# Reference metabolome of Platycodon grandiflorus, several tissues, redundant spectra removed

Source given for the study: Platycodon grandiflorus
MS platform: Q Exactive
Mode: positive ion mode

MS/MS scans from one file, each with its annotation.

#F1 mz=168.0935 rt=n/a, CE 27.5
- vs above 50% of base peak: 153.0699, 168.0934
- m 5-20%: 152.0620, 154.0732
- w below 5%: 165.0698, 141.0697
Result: Unassigned.

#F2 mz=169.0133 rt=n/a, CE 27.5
- vs above 50% of base peak: 85.0291 [C4H5O2+], 113.0237 [C5H5O3+], 169.0133 [precursor]
- s 20-50%: 53.0031 [C3HO+]
- m 5-20%: 125.9950, 69.0343 [C4H5O+], 137.0235, 68.9979 [C3HO2+]
- w below 5%: 141.0184 [C6H5O4+], 86.0324, 115.0544
Result: Ion formula C7H5O5+; adduct and structure open. Estimated probability 0.99.
Ranked candidates: 5-methoxycyclohex-5-ene-1,2,3,4-tetrone, COc1cc(=O)c(=O)c(=O)c1=O as [M+H]+: 0.11; COc1cc(C(=O)O)oc1C(=O)O as [M+H-H2O]+ (in silico): 0.05; COC(=O)c1cc(O)c(C(=O)O)o1 as [M+H-H2O]+ (in silico): 0.04; none of these: 0.80

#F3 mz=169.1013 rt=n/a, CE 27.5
- vs above 50% of base peak: 169.1013 [precursor], 141.0699 [C11H9+], 154.0778 [C12H10+•]
- s 20-50%: 115.0546 [C9H7+]
- m 5-20%: 153.0700 [C12H9+], 129.0702 [C10H9+], 128.0622 [C10H8+•], 91.0548 [C7H7+]
- w below 5%: 167.0858, 126.0313, 142.0733, 81.0706, 109.0288, 67.0551
Result: Ion formula C13H13+; adduct and structure open. Estimated probability 1.00.

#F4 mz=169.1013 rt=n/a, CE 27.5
- vs above 50% of base peak: 169.1012 [precursor], 141.0698 [C11H9+], 154.0777 [C12H10+•]
- s 20-50%: 115.0546 [C9H7+], 141.0546
- m 5-20%: 126.0314, 153.0700 [C12H9+], 109.0288, 111.0081, 129.0702 [C10H9+], 91.0548 [C7H7+], 128.0623 [C10H8+•], 81.0342, 111.0445
Result: Ion formula C13H13+; adduct and structure open. Estimated probability 1.00.

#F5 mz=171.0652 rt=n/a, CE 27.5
- vs above 50% of base peak: 83.0498 [C5H7O+], 85.0291 [C4H5O2+]
- s 20-50%: 171.0653 [precursor], 111.0445 [C6H7O2+], 55.0551 [C4H7+]
- m 5-20%: 129.0548 [C6H9O3+]
- w below 5%: 72.0451, 156.0933, 67.0549, 89.0714, 57.0342, 84.0530, 86.0323, 99.0444
Result: Ion formula C8H11O4+; adduct and structure open. Estimated probability 1.00.

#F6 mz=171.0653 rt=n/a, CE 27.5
- vs above 50% of base peak: 85.0291 [C4H5O2+], 83.0498 [C5H7O+]
- s 20-50%: 111.0444 [C6H7O2+], 171.0654 [precursor], 55.0551 [C4H7+]
- m 5-20%: 129.0549 [C6H9O3+]
- w below 5%: 72.0453, 156.0934, 67.0551 [C5H7+], 99.0444 [C5H7O2+], 89.0714, 84.0531, 87.0447
Result: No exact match. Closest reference: Monomethyl glutaric acid, COC(=O)CCCC(=O)O ([M+H-H2O]+ 129.0546), shifted by +42.0106 (+C2H2O). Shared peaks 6, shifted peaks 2. That gives C8H11O4+. Reads as an acetyl group added. The formula is firmer than the structure.

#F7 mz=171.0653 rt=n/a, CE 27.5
- vs above 50% of base peak: 139.0390 [C7H7O3+], 111.0445 [C6H7O2+]
- s 20-50%: 65.0394 [C5H5+]
- m 5-20%: 83.0499 [C5H7O+], 93.0340 [C6H5O+], 121.0399, 68.9980 [C3HO2+]
- w below 5%: 81.0342 [C5H5O+], 171.0657 [precursor], 55.0552, 140.0421, 112.0478, 55.0187, 67.0550
Result: Likely formula C8H10O4 ([M+H]+, ion C8H11O4+). Estimated probability 0.92.

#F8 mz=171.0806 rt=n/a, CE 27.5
- vs above 50% of base peak: 171.0806 [precursor], 128.0622 [C10H8+•], 143.0856 [C11H11+]
- s 20-50%: 129.0703 [C10H9+], 156.0935
- m 5-20%: 141.0698 [C11H9+], 142.0781 [C11H10+•], 115.0545 [C9H7+], 91.0548 [C7H7+], 153.0700 [C12H9+], 152.0620, 155.0605
- w below 5%: 105.0704 [C8H9+], 145.0647 [C10H9O+]
Result: Likely formula C12H10O ([M+H]+, ion C12H11O+). Class: Naphthalenes. Estimated probability 0.90.

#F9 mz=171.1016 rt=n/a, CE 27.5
- vs above 50% of base peak: 55.0551 [C4H7+]
- s 20-50%: 97.1017 [C7H13+], 83.0862 [C6H11+], 72.0452
- m 5-20%: 79.0549 [C6H7+], 89.0715, 81.0705 [C6H9+], 129.0701, 69.0707 [C5H9+], 143.0857, 107.0859 [C8H11+], 67.0550 [C5H7+], 55.0188 [C3H3O+], 125.0963 [C8H13O+]
Result: Ion formula C9H15O3+; adduct and structure open. Estimated probability 1.00.

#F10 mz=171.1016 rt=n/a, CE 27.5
- vs above 50% of base peak: 55.0551 [C4H7+]
- s 20-50%: 97.1018 [C7H13+], 83.0862 [C6H11+]
- m 5-20%: 79.0549 [C6H7+], 81.0706 [C6H9+], 69.0707 [C5H9+], 107.0860 [C8H11+], 125.0965 [C8H13O+], 67.0551 [C5H7+], 55.0188 [C3H3O+], 72.0452
- w below 5%: 89.0716, 83.0499 [C5H7O+], 129.0701
Result: Ion formula C9H15O3+; adduct and structure open. Estimated probability 1.00.

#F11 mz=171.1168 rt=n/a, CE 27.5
- vs above 50% of base peak: 171.1168 [precursor], 128.0622 [C10H8+•], 143.0856 [C11H11+]
- s 20-50%: 129.0702 [C10H9+], 156.0934 [C12H12+•]
- m 5-20%: 91.0548 [C7H7+], 141.0699 [C11H9+], 142.0779 [C11H10+•], 115.0545 [C9H7+], 105.0703 [C8H9+], 79.0549 [C6H7+], 155.0605, 117.0702 [C9H9+], 130.0774
Result: Ion formula C13H15+; adduct and structure open. Estimated probability 0.99.

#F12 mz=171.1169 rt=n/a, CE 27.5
- vs above 50% of base peak: 156.0935 [C12H12+•], 171.1169 [precursor]
- s 20-50%: 143.0856 [C11H11+], 141.0699 [C11H9+], 128.0623 [C10H8+•]
- m 5-20%: 129.0703 [C10H9+], 157.0968, 155.0855 [C12H11+], 142.0781
- w below 5%: 115.0543, 55.0551, 81.0706, 57.0344, 153.0701
Result: Ion formula C13H15+; adduct and structure open. Estimated probability 0.99.

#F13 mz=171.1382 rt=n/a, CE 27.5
- vs above 50% of base peak: 109.1016 [C8H13+], 57.0344 [C3H5O+], 69.0707 [C5H9+], 67.0551 [C5H7+]
- s 20-50%: 156.0936, 128.0623, 83.0863 [C6H11+], 143.0858, 55.0551 [C4H7+], 127.1120 [C8H15O+], 81.0706 [C6H9+]
- m 5-20%: 55.0187 [C3H3O+], 97.0654 [C6H9O+], 111.0808 [C7H11O+]
Result: Likely formula C10H18O2 ([M+H]+, ion C10H19O2+). Estimated probability 0.97.

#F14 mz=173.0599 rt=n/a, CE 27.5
- vs above 50% of base peak: 115.0546 [C9H7+], 117.0702 [C9H9+], 145.0649 [C10H9O+]
- s 20-50%: 173.0598 [precursor], 155.0603
- m 5-20%: 91.0549 [C7H7+], 83.0498, 111.0444, 103.0548 [C8H7+], 55.0551, 131.0857, 102.0469, 130.0416, 101.0602
Result: Ion formula C11H9O2+; adduct and structure open. Estimated probability 1.00.
Ranked candidates for C11H8O2 [M+H]+: Menadione, CC1=CC(=O)c2ccccc2C1=O: 0.27; 8-methylnaphthalene-1,2-dione, Cc1cccc2c1C(=O)C(=O)C=C2: 0.05; 6-methylnaphthalene-1,2-dione, Cc1ccc2c(c1)C=CC(=O)C2=O: 0.03; none of these: 0.65

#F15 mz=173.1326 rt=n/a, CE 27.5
- vs above 50% of base peak: 173.1326 [precursor], 131.0857 [C10H11+]
- s 20-50%: 158.1092 [C12H14+•], 145.1013 [C11H13+], 143.0856 [C11H11+]
- m 5-20%: 119.0858 [C9H11+], 111.0445, 55.0551 [C4H7+], 83.0499, 129.0700 [C10H9+], 91.0548 [C7H7+], 144.0937 [C11H12+•], 101.0602, 105.0703 [C8H9+]
Result: Ion formula C13H17+; adduct and structure open. Estimated probability 1.00.

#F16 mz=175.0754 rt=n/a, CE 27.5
- vs above 50% of base peak: 147.0441 [C9H7O2+], 147.0804 [C10H11O+], 175.0754 [precursor]
- s 20-50%: 91.0548 [C7H7+]
- m 5-20%: 119.0858 [C9H11+], 129.0701 [C10H9+], 107.0495 [C7H7O+], 132.0573, 128.0621, 117.0700 [C9H9+], 134.0364, 160.0520, 105.0704 [C8H9+]
- w below 5%: 98.9846
Result: Ion formula C11H11O2+; adduct and structure open. Estimated probability 1.00.

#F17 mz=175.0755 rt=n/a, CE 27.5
- vs above 50% of base peak: 175.0755 [precursor], 160.0520 [C10H8O2+•], 115.0546 [C9H7+]
- s 20-50%: 119.0859 [C9H11+], 133.1013
- m 5-20%: 105.0703 [C8H9+], 144.0571 [C10H8O+•], 117.0703 [C9H9+], 132.0571 [C9H8O+•], 91.0548 [C7H7+], 143.0493 [C10H7O+], 147.0804 [C10H11O+], 147.1171, 81.0707
Result: Ion formula C11H11O2+; adduct and structure open. Estimated probability 1.00.

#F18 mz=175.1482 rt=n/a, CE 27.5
- vs above 50% of base peak: 119.0859 [C9H11+], 175.1483 [precursor], 133.1013 [C10H13+], 105.0704 [C8H9+], 91.0548 [C7H7+]
- s 20-50%: 147.1169 [C11H15+]
- m 5-20%: 81.0706 [C6H9+], 69.0707 [C5H9+], 119.0496, 55.0551 [C4H7+], 93.0703 [C7H9+], 95.0860 [C7H11+], 131.0856 [C10H11+], 107.0860 [C8H11+]
Result: Ion formula C13H19+; adduct and structure open. Estimated probability 1.00.
Ranked candidates for C13H20O [M+H-H2O]+: 2,5,5-trimethyl-1,3,6,7-tetrahydronaphthalen-2-ol, CC1(O)CC=C2C(=CCCC2(C)C)C1: 0.12; CC1=CC2=CC(O)CC(C)(C)C2CC1 (in silico): 0.03; none of these: 0.85

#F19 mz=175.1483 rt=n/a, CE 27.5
- vs above 50% of base peak: 175.1483 [precursor]
- s 20-50%: 133.1013 [C10H13+], 119.0859 [C9H11+], 105.0703 [C8H9+], 81.0706 [C6H9+], 93.0705 [C7H9+], 91.0549 [C7H7+], 95.0861 [C7H11+]
- m 5-20%: 98.9847, 79.0550 [C6H7+], 147.1168 [C11H15+], 67.0550 [C5H7+], 107.0860 [C8H11+], 121.1013 [C9H13+]
Result: Ion formula C13H19+; adduct and structure open. Estimated probability 1.00.
Ranked candidates for C13H20O [M+H-H2O]+: 2,5,5-trimethyl-1,3,6,7-tetrahydronaphthalen-2-ol, CC1(O)CC=C2C(=CCCC2(C)C)C1: 0.12; CC1=CC2=CC(O)CC(C)(C)C2CC1 (in silico): 0.03; none of these: 0.85

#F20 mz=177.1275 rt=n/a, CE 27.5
- vs above 50% of base peak: 177.1275 [precursor]
- s 20-50%: 93.0705 [C7H9+], 159.1170 [C12H15+], 81.0706 [C6H9+], 79.0550 [C6H7+], 133.1014 [C10H13+], 91.0548 [C7H7+], 131.0858 [C10H11+], 117.0702 [C9H9+], 105.0704 [C8H9+], 67.0551 [C5H7+]
- m 5-20%: 107.0860 [C8H11+], 149.1326 [C11H17+], 135.0806 [C9H11O+]
Result: Ion formula C12H17O+; adduct and structure open. Estimated probability 1.00.
